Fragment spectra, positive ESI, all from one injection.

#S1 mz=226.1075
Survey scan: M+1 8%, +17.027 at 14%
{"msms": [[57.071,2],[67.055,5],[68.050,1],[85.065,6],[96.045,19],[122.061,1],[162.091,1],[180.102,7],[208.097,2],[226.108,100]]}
The ion is C11H16NO4+. Estimated probability 0.99. RT 7.9 min.
Fragment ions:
57.071: C4H9+
67.055: C5H7+
85.065: C5H9O+
96.045: C5H6NO+
122.061: C7H8NO+
180.102: C10H14NO2+ (CH2O2 lost)
208.097: C11H14NO3+ (H2O lost)
226.108: precursor
Structure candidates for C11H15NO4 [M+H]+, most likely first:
O=C(O)C1CCCN1Cc1ccc(CO)o1 0.11
none of these 0.89

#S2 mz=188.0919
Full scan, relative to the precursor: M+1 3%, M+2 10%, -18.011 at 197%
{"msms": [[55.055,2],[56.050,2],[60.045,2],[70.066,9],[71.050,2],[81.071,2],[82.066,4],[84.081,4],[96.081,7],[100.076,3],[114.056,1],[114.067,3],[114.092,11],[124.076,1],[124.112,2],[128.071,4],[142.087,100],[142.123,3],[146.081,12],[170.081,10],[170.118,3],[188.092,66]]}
Likely formula C8H13NO4 ([M+H]+, ion C8H14NO4+). Likely class: Carboxylic acids and derivatives. Estimated probability 0.80. RT 7.9 min.
Fragment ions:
70.066: C4H8N+
82.066: C5H8N+
96.081: C6H10N+ (C2H4O4 lost)
114.092: C6H12NO+ (C2H2O3 lost)
128.071: C6H10NO2+ (C2H4O2 lost)
142.087: C7H12NO2+ (CH2O2 lost)
146.081: C6H12NO3+ (C2H2O lost)
170.081: C8H12NO3+ (H2O lost)
188.092: precursor

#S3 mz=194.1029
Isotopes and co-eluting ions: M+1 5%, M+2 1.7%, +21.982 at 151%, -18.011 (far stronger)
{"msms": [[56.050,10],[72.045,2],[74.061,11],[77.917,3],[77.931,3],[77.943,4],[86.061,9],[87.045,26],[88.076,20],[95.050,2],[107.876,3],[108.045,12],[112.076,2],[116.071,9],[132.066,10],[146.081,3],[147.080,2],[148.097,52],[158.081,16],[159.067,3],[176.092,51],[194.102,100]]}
Likely formula C7H15NO5 ([M+H]+, ion C7H16NO5+). Likely class: Carboxylic acids and derivatives. Estimated probability 0.98. RT 8.7 min.
Fragment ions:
56.050: C3H6N+
72.045: C3H6NO+
74.061: C3H8NO+
86.061: C4H8NO+
87.045: C4H7O2+
88.076: C4H10NO+
95.050: C6H7O+ (CH9NO4 lost)
108.045: C6H6NO+ (CH10O4 lost)
112.076: C6H10NO+ (CH6O4 lost)
116.071: C5H10NO2+ (C2H6O3 lost)
132.066: C5H10NO3+ (C2H6O2 lost)
146.081: C6H12NO3+ (CH4O2 lost)
148.097: C6H14NO3+ (CH2O2 lost)
158.081: C7H12NO3+ (2 H2O lost)
176.092: C7H14NO4+ (H2O lost)
194.102: precursor
Structure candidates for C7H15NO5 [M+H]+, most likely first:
CC(O)C(NC(C)C(O)O)C(=O)O 0.23
2-(2,3-dihydroxypropylamino)-3-hydroxybutanoic acid, CC(O)C(NCC(O)CO)C(=O)O 0.07
none of these 0.70

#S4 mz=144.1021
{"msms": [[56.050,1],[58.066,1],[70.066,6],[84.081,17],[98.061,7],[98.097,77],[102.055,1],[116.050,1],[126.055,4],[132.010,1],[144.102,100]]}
The ion is C7H14NO2+. Estimated probability 1.00. RT 7.9 min.
Fragment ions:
70.066: C4H8N+ (C3H6O2 lost)
84.081: C5H10N+ (C2H4O2 lost)
98.061: C5H8NO+ (C2H6O lost)
98.097: C6H12N+ (CH2O2 lost)
144.102: precursor

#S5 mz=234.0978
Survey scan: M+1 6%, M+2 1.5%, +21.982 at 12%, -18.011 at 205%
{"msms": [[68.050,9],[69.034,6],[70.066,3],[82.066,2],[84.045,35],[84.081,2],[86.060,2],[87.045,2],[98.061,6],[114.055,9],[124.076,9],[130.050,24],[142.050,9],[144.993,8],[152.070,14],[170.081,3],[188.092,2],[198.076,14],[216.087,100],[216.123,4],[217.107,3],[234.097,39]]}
The ion is C9H16NO6+. Estimated probability 0.99. RT 8.8 min.
Fragment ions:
68.050: C4H6N+
69.034: C4H5O+
84.045: C4H6NO+
98.061: C5H8NO+
114.055: C5H8NO2+
124.076: C7H10NO+
130.050: C5H8NO3+
142.050: C6H8NO3+ (C3H8O3 lost)
152.070: C8H10NO2+ (CH6O4 lost)
198.076: C9H12NO4+ (2 H2O lost)
216.087: C9H14NO5+ (H2O lost)
234.097: precursor

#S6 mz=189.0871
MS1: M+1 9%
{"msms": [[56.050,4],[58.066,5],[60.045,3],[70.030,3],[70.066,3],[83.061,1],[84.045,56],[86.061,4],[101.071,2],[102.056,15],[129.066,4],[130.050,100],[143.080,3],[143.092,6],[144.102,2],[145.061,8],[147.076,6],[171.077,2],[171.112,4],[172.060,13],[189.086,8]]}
C7H12N2O4, seen as [M+H]+. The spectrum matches Aceglutamide, CC(=O)NC(CCC(N)=O)C(=O)O (MSI level 2). (Organic acids and derivatives > Carboxylic acids and derivatives). RT 7.9 min.
Fragment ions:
60.045: C2H6NO+
83.061: C4H7N2+
84.045: C4H6NO+
101.071: C4H9N2O+ (C3H4O3 lost)
102.056: C4H8NO2+ (C3H5NO2 lost)
129.066: C5H9N2O2+ (C2H4O2 lost)
130.050: C5H8NO3+ (C2H5NO lost)
147.076: C5H11N2O3+ (C2H2O lost)
171.077: C7H11N2O3+ (H2O lost)
172.060: C7H10NO4+ (NH3 lost)
189.086: precursor

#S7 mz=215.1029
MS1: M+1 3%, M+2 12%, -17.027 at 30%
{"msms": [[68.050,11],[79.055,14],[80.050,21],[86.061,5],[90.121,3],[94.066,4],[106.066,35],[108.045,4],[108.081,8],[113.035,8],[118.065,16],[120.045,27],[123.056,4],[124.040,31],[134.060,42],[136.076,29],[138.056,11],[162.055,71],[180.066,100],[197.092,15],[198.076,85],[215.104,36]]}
The ion is C9H15N2O4+. Estimated probability 0.99. RT 7.8 min.
Fragment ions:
68.050: C4H6N+
79.055: C6H7+
80.050: C5H6N+
106.066: C7H8N+
108.081: C7H10N+
113.035: C4H5N2O2+
118.065: C8H8N+ (CH7NO4 lost)
120.045: C7H6NO+ (C2H9NO3 lost)
124.040: C6H6NO2+ (C3H9NO2 lost)
134.060: C8H8NO+ (CH7NO3 lost)
136.076: C8H10NO+ (CH5NO3 lost)
138.056: C7H8NO2+ (C2H7NO2 lost)
162.055: C9H8NO2+ (2 H2O + NH3 lost)
180.066: C9H10NO3+ (H2O + NH3 lost)
197.092: C9H13N2O3+ (H2O lost)
198.076: C9H12NO4+ (NH3 lost)
215.104: precursor

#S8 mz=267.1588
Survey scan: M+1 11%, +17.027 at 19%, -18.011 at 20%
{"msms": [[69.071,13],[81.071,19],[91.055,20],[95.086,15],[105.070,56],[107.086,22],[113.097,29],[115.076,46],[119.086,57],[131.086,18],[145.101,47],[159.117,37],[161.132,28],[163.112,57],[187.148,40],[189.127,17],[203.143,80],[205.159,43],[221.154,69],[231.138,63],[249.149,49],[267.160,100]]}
The ion is C15H23O4+. Estimated probability 1.00. RT 8.2 min.
Fragment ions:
69.071: C5H9+
81.071: C6H9+
91.055: C7H7+
95.086: C7H11+
105.070: C8H9+
107.086: C8H11+
113.097: C7H13O+
115.076: C6H11O2+
119.086: C9H11+
131.086: C10H11+
145.101: C11H13+
159.117: C12H15+
161.132: C12H17+
163.112: C11H15O+
187.148: C14H19+ (CH4O4 lost)
189.127: C13H17O+ (C2H6O3 lost)
203.143: C14H19O+ (CH2O2 + H2O lost)
205.159: C14H21O+ (CH2O3 lost)
221.154: C14H21O2+ (CH2O2 lost)
231.138: C15H19O2+ (2 H2O lost)
249.149: C15H21O3+ (H2O lost)
267.160: precursor

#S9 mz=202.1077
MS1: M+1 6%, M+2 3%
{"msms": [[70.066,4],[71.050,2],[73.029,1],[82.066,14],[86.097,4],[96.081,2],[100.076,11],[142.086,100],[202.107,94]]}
The ion is C9H16NO4+. Estimated probability 1.00. RT 8.9 min.
Fragment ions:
82.066: C5H8N+
100.076: C5H10NO+
142.086: C7H12NO2+ (C2H4O2 lost)
202.107: precursor

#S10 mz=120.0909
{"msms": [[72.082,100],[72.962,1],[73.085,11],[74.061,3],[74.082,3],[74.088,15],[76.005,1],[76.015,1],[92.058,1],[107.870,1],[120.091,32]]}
No annotation. RT 8.3 min.

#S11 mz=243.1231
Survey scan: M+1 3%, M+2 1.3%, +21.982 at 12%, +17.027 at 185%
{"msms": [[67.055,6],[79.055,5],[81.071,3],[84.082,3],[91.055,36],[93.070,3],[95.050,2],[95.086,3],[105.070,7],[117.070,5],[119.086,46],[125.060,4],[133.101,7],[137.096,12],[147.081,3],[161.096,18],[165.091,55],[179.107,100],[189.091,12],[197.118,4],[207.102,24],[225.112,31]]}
The ion is C12H19O5+. Estimated probability 1.00. RT 8.5 min.
Fragment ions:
67.055: C5H7+
79.055: C6H7+
91.055: C7H7+
105.070: C8H9+
117.070: C9H9+
119.086: C9H11+
133.101: C10H13+
137.096: C9H13O+
161.096: C11H13O+ (CH6O4 lost)
165.091: C10H13O2+ (C2H6O3 lost)
179.107: C11H15O2+ (CH2O2 + H2O lost)
189.091: C12H13O2+ (3 H2O lost)
207.102: C12H15O3+ (2 H2O lost)
225.112: C12H17O4+ (H2O lost)

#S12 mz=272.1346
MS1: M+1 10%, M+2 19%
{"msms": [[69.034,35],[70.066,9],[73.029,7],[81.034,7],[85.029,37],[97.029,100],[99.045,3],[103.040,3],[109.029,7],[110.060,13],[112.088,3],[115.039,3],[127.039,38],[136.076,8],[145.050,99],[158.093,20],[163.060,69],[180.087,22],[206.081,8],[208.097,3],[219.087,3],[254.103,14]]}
The ion is C9H22NO8+. Estimated probability 0.93. RT 8.4 min.
Fragment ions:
69.034: C4H5O+
73.029: C3H5O2+
81.034: C5H5O+
85.029: C4H5O2+
97.029: C5H5O2+
109.029: C6H5O2+
127.039: C6H7O3+
145.050: C6H9O4+
163.060: C6H11O5+
180.087: C6H14NO5+ (C3H8O3 lost)

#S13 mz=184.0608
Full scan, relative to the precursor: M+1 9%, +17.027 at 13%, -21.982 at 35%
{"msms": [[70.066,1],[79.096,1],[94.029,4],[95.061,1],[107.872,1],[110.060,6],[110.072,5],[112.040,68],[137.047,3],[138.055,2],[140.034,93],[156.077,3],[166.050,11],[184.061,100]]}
Likely formula C8H9NO4 ([M+H]+, ion C8H10NO4+). Likely class: Pyridines and derivatives. Estimated probability 0.98. RT 8.3 min.
Fragment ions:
94.029: C5H4NO+ (C3H6O3 lost)
110.060: C6H8NO+ (C2H2O3 lost)
112.040: C5H6NO2+ (C3H4O2 lost)
140.034: C6H6NO3+ (C2H4O lost)
166.050: C8H8NO3+ (H2O lost)
184.061: precursor
Structure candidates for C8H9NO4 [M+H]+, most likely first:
O=C(OCCO)c1cccnc1O (in silico) 0.12
O=C(OCCO)c1ncccc1O (in silico) 0.04
none of these 0.84

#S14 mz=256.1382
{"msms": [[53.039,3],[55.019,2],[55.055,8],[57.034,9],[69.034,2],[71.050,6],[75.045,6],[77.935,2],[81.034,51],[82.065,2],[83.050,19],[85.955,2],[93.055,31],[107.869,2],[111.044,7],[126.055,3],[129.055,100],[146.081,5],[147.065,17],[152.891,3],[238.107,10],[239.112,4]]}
Likely formula C9H18O7 ([M+NH4]+, ion C9H22NO7+). Estimated probability 0.99. RT 7.8 min.
Fragment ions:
55.055: C4H7+
57.034: C3H5O+
71.050: C4H7O+
75.045: C3H7O2+
81.034: C5H5O+
83.050: C5H7O+
93.055: C3H9O3+
111.044: C6H7O2+
129.055: C6H9O3+
147.065: C6H11O4+

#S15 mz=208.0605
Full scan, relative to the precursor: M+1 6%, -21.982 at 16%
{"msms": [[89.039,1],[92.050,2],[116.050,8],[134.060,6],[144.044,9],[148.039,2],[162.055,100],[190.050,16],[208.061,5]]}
Likely formula C10H9NO4 ([M+H]+, ion C10H10NO4+). Likely class: Indoles and derivatives. Estimated probability 0.97. RT 7.7 min.
Fragment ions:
116.050: C8H6N+ (C2H4O4 lost)
134.060: C8H8NO+ (C2H2O3 lost)
144.044: C9H6NO+ (CH2O2 + H2O lost)
162.055: C9H8NO2+ (CH2O2 lost)
190.050: C10H8NO3+ (H2O lost)
208.061: precursor
Structure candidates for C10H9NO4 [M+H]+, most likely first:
2-(7-hydroxy-2-oxo-1,3-dihydroindol-3-yl)acetic acid, O=C(O)CC1C(=O)Nc2c(O)cccc21 0.14
2-(6-hydroxy-2-oxo-1,3-dihydroindol-3-yl)acetic acid, O=C(O)CC1C(=O)Nc2cc(O)ccc21 0.05
2-(5-hydroxy-2-oxo-1,3-dihydroindol-3-yl)acetic acid, O=C(O)CC1C(=O)Nc2ccc(O)cc21 (in silico) 0.03
none of these 0.78

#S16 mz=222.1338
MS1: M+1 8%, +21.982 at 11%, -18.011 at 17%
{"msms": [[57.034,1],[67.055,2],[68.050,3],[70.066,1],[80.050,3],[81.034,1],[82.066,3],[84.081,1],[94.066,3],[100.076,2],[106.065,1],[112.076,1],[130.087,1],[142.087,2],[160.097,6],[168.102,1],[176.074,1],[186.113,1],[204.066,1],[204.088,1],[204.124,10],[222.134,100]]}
Likely formula C9H19NO5 ([M+H]+, ion C9H20NO5+). Estimated probability 1.00. RT 7.7 min.
Fragment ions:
57.034: C3H5O+
67.055: C5H7+
68.050: C4H6N+
70.066: C4H8N+
80.050: C5H6N+
81.034: C5H5O+
82.066: C5H8N+
84.081: C5H10N+
94.066: C6H8N+
100.076: C5H10NO+
106.065: C7H8N+
112.076: C6H10NO+
130.087: C6H12NO2+ (C3H8O3 lost)
142.087: C7H12NO2+ (C2H8O3 lost)
160.097: C7H14NO3+ (C2H6O2 lost)
168.102: C9H14NO2+ (3 H2O lost)
186.113: C9H16NO3+ (2 H2O lost)
204.124: C9H18NO4+ (H2O lost)
222.134: precursor

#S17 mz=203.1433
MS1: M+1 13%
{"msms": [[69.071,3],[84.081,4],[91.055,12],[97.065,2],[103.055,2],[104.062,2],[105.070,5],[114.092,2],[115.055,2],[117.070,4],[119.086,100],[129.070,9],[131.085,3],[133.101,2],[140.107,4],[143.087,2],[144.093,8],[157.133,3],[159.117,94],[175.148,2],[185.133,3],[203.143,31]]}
The ion is C14H19O+. Estimated probability 0.99. RT 8.2 min.
Fragment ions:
91.055: C7H7+
105.070: C8H9+ (C6H10O lost)
117.070: C9H9+ (C5H10O lost)
119.086: C9H11+ (C5H8O lost)
129.070: C10H9+ (C4H10O lost)
159.117: C12H15+ (C2H4O lost)
203.143: precursor

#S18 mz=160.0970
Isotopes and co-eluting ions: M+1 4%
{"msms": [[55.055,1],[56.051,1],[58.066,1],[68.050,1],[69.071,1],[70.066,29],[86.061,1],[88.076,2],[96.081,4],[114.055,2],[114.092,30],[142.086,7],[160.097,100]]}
Likely formula C7H13NO3 ([M+H]+, ion C7H14NO3+). Likely class: Carboxylic acids and derivatives. Estimated probability 0.97. RT 8.9 min.
Fragment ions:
70.066: C4H8N+ (C3H6O3 lost)
88.076: C4H10NO+ (C3H4O2 lost)
96.081: C6H10N+ (CH2O2 + H2O lost)
114.055: C5H8NO2+ (C2H6O lost)
114.092: C6H12NO+ (CH2O2 lost)
142.086: C7H12NO2+ (H2O lost)
160.097: precursor
Structure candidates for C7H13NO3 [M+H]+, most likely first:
Medicanine, O=C(O)C1CCN1CCCO 0.49
1-(2-hydroxyethyl)pyrrolidine-2-carboxylic acid, O=C(O)C1CCCN1CCO 0.06
none of these 0.45

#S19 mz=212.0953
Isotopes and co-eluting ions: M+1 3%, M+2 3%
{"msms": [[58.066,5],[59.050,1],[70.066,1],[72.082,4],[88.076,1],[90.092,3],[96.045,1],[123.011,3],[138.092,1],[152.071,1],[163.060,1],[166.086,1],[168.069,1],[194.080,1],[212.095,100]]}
The ion is C7H18NO4S+. Estimated probability 1.00. RT 8.1 min.
Fragment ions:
58.066: C3H8N+
59.050: C3H7O+
70.066: C4H8N+
72.082: C4H10N+
88.076: C4H10NO+
90.092: C4H12NO+
96.045: C5H6NO+
123.011: C3H7O3S+ (C4H11NO lost)
168.069: C5H14NO3S+ (C2H4O lost)
212.095: precursor
Structure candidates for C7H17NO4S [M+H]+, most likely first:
C[N+](C)(CCO)CCCS(=O)(=O)[O-] 0.30
none of these 0.70

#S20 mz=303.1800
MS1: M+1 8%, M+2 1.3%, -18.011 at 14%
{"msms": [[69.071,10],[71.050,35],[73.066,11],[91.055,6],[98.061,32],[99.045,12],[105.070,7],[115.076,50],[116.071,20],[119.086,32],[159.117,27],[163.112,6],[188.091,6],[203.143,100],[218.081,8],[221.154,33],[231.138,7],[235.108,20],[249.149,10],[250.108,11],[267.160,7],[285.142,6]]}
The ion is C15H27O6+. Estimated probability 0.91. RT 8.2 min.
Fragment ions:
69.071: C5H9+
71.050: C4H7O+
73.066: C4H9O+
91.055: C7H7+
99.045: C5H7O2+
105.070: C8H9+
115.076: C6H11O2+
119.086: C9H11+
159.117: C12H15+
163.112: C11H15O+
203.143: C14H19O+
221.154: C14H21O2+ (CH6O4 lost)
231.138: C15H19O2+ (H8O4 lost)
249.149: C15H21O3+ (3 H2O lost)
267.160: C15H23O4+ (2 H2O lost)

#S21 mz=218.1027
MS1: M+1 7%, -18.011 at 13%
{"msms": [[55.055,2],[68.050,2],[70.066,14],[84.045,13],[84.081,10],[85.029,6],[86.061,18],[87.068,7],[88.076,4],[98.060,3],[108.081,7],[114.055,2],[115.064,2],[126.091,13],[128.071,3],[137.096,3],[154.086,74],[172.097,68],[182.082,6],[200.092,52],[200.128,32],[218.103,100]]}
Likely formula C9H15NO5 ([M+H]+, ion C9H16NO5+). Likely class: Carboxylic acids and derivatives. Estimated probability 0.97. RT 8.4 min.
Fragment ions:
70.066: C4H8N+
84.045: C4H6NO+
84.081: C5H10N+
85.029: C4H5O2+
86.061: C4H8NO+
88.076: C4H10NO+
98.060: C5H8NO+
108.081: C7H10N+
126.091: C7H12NO+ (C2H4O4 lost)
128.071: C6H10NO2+ (C3H6O3 lost)
154.086: C8H12NO2+ (CH2O2 + H2O lost)
172.097: C8H14NO3+ (CH2O2 lost)
182.082: C9H12NO3+ (2 H2O lost)
200.092: C9H14NO4+ (H2O lost)
218.103: precursor

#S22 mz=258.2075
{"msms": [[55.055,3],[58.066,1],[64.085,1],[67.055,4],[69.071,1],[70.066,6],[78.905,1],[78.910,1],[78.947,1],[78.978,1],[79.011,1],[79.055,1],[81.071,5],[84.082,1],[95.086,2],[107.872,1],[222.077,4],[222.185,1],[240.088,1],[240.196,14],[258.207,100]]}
Likely formula C14H27NO3 ([M+H]+, ion C14H28NO3+). Estimated probability 0.94. RT 8.0 min.
Fragment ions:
55.055: C4H7+
58.066: C3H8N+
67.055: C5H7+
69.071: C5H9+
70.066: C4H8N+
79.055: C6H7+
81.071: C6H9+
84.082: C5H10N+
95.086: C7H11+
222.185: C14H24NO+ (2 H2O lost)
240.196: C14H26NO2+ (H2O lost)
258.207: precursor
Structure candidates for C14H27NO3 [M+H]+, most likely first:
CC1NC(CCCCCCCC(=O)O)CCC1O 0.46
none of these 0.54

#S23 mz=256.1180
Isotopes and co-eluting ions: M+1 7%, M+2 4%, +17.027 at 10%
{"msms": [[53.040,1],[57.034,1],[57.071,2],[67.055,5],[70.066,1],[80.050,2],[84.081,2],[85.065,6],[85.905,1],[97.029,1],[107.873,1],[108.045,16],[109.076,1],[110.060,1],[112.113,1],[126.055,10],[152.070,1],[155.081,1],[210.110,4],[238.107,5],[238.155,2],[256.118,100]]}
The ion is C12H18NO5+. Estimated probability 0.99. RT 8.5 min.
Fragment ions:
53.040: C4H5+
57.071: C4H9+
67.055: C5H7+
70.066: C4H8N+
80.050: C5H6N+
84.081: C5H10N+
85.065: C5H9O+
97.029: C5H5O2+
108.045: C6H6NO+
110.060: C6H8NO+
112.113: C7H14N+
126.055: C6H8NO2+
152.070: C8H10NO2+
238.107: C12H16NO4+ (H2O lost)
256.118: precursor

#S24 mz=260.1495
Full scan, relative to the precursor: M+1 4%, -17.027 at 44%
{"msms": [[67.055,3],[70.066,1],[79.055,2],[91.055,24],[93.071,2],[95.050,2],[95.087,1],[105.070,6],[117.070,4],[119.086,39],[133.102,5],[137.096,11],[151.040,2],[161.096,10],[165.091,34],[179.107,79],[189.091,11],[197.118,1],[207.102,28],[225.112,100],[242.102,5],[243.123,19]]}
The ion is C12H22NO5+. Estimated probability 1.00. RT 8.4 min.
Fragment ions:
91.055: C7H7+
105.070: C8H9+
117.070: C9H9+
119.086: C9H11+
133.102: C10H13+
137.096: C9H13O+
161.096: C11H13O+ (CH9NO4 lost)
165.091: C10H13O2+ (C2H9NO3 lost)
179.107: C11H15O2+ (CH7NO3 lost)
189.091: C12H13O2+ (H9NO3 lost)
207.102: C12H15O3+ (2 H2O + NH3 lost)
225.112: C12H17O4+ (H2O + NH3 lost)
243.123: C12H19O5+ (NH3 lost)

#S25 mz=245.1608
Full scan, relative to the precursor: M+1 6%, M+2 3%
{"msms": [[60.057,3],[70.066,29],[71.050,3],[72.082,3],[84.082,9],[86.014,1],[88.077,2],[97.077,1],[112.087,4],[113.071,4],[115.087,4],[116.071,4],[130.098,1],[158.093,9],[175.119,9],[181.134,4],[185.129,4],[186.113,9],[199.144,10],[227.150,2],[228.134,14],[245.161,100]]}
[M+H]+ of C10H20N4O3. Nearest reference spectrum C4:0 N-Acyl Arginine, CCCC(=O)NC(CCCN=C(N)N)C(=O)O; the fit is partial, so an isomer is as likely. RT 8.9 min.
Fragment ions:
70.066: C4H8N+
71.050: C4H7O+
72.082: C4H10N+
88.077: C4H10NO+
97.077: C5H9N2+
112.087: C5H10N3+
113.071: C5H9N2O+
115.087: C5H11N2O+
116.071: C5H10NO2+
130.098: C5H12N3O+
158.093: C6H12N3O2+ (C4H9NO lost)
175.119: C6H15N4O2+ (C4H6O lost)
185.129: C9H17N2O2+ (CH4N2O lost)
186.113: C9H16NO3+ (CH5N3 lost)
227.150: C10H19N4O2+ (H2O lost)
228.134: C10H18N3O3+ (NH3 lost)
245.161: precursor

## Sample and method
Source: Homo sapiens
Acquired on: Thermo Q Exactive HF hybrid Orbitrap
Material: feces
Clinical group: not peanut allergic (tolerant)
Sample metadata: chromatography: HILIC; SeQuant ZIC-pHILIC (150 x 2.1 mm,5um); allergic infant: Tolerant 8 yrs
Project: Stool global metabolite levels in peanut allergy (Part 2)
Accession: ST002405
